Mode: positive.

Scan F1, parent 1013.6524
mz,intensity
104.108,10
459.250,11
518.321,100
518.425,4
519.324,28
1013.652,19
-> Ion formula C48H100N2NaO14P2+; adduct and structure open. Class: Glycerophospholipids. (p = 0.99). tR 6.7 min.

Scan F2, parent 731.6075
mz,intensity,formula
86.098,11,
95.084,10,C7H11+
184.073,100,C5H15NO4P+
184.107,14,
241.985,8,
340.295,8,
342.844,8,
403.973,10,
452.832,9,
492.369,10,
556.658,8,
570.760,9,
615.687,9,
624.682,8,
-> sphingomyelin; SM 36:1;O2; C41H83N2O6P; [M+H]+. tR 13.4 min.

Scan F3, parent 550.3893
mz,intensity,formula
95.081,11,
104.108,14,C5H14NO+
140.077,13,
146.990,11,
163.022,12,
167.981,12,
172.789,12,
184.074,100,
185.075,23,
258.284,14,
289.877,13,
293.172,11,C17H25O4+
341.205,11,C15H34O6P+
346.243,13,
-> LPC 20:1, C28H56NO7P, [M+H]+; lysophosphatidylcholine by its class-specific fragments. tR 7.6 min.

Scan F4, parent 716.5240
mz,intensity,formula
104.107,15,C5H14NO+
109.101,23,C8H13+
183.983,15,
184.076,100,C12H10NO+
185.919,14,
263.242,15,
264.238,15,
272.969,15,
301.129,16,
306.279,19,C20H36NO+
393.254,15,
575.501,92,C37H67O4+
576.502,38,
577.513,44,
-> Ion formula C39H75NO8P+; adduct and structure open. Class: Glycerophospholipids. (p = 0.98). tR 7.6 min.

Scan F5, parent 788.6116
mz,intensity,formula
125.002,8,
144.855,8,
159.074,8,
184.074,100,
185.077,10,
325.728,11,
369.354,8,
402.150,7,
447.241,12,
483.185,7,
490.291,12,C24H45NO7P+
575.305,8,
696.066,7,
786.586,11,
-> Lipid: PC 36:1 (C44H86NO8P, [M+H]+). tR 7.0 min.

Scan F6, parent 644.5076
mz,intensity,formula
193.057,25,
195.068,32,
207.067,32,
209.082,22,
211.060,21,C10H11O5+
213.077,100,
214.083,27,
225.081,22,
235.053,22,
253.072,43,
262.247,21,
264.269,49,C18H34N+
391.283,21,
455.337,25,C26H47O6+
-> Lipid: HexCer 18:1;O2/12:0 (C36H69NO8, [M+H]+). Double-bond positions are not determined. tR 11.2 min.

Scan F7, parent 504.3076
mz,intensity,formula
120.965,13,
120.986,6,
164.011,5,
176.993,5,
195.004,20,
308.943,6,
341.307,32,
342.308,16,
381.295,16,C21H42NaO4+
443.255,18,C21H41NaO6P+ (loss of C2H7NO)
461.265,100,C21H43NaO7P+ (loss of C2H5N)
462.269,20,
463.268,9,
504.300,16,C23H48NNaO7P+ precursor
-> Level 3: C23H48NO7P | [M+Na]+ | LPE 18:0 or isomer. (lysophosphatidylethanolamine). tR 7.3 min.

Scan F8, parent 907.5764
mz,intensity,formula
104.107,5,C5H14NO+
282.280,5,C18H36NO+
313.276,43,
314.275,20,
436.281,22,
437.279,10,
454.294,100,
455.294,35,
456.305,10,
-> Ion formula C42H89N2O14P2+; adduct and structure open. Class: Glycerophospholipids. (p = 1.00). tR 6.7 min.

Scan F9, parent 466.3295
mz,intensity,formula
121.105,10,
130.091,9,
144.091,10,
156.008,10,
167.044,9,
212.091,9,
294.313,100,C20H40N+
294.881,9,
295.319,17,
302.884,10,
312.325,14,C20H42NO+
321.241,9,C20H33O3+
336.383,9,
448.317,11,C23H47NO5P+ (loss of H2O)
-> Ion formula C23H49NO6P+; adduct and structure open. Class: Glycerophospholipids. (p = 0.92). tR 7.6 min.

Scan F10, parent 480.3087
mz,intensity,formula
91.052,10,
93.077,16,
95.086,28,C7H11+
101.060,11,C5H9O2+
117.062,11,
121.099,11,
123.121,12,
135.117,10,C10H15+
155.023,10,
183.172,11,C12H23O+
270.311,10,
308.300,27,
339.289,100,C21H39O3+
340.293,44,
-> Ion formula C23H47NO7P+; adduct and structure open. Class: Glycerophospholipids. (p = 0.99). tR 6.8 min.

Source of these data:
Species named by the depositors: Homo sapiens
Acquired on: maXis
Preparation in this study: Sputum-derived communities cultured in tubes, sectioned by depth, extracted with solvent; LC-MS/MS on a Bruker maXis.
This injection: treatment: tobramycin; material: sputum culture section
Data set: 3D WinCF Tubes
Tags: cystic fibrosis
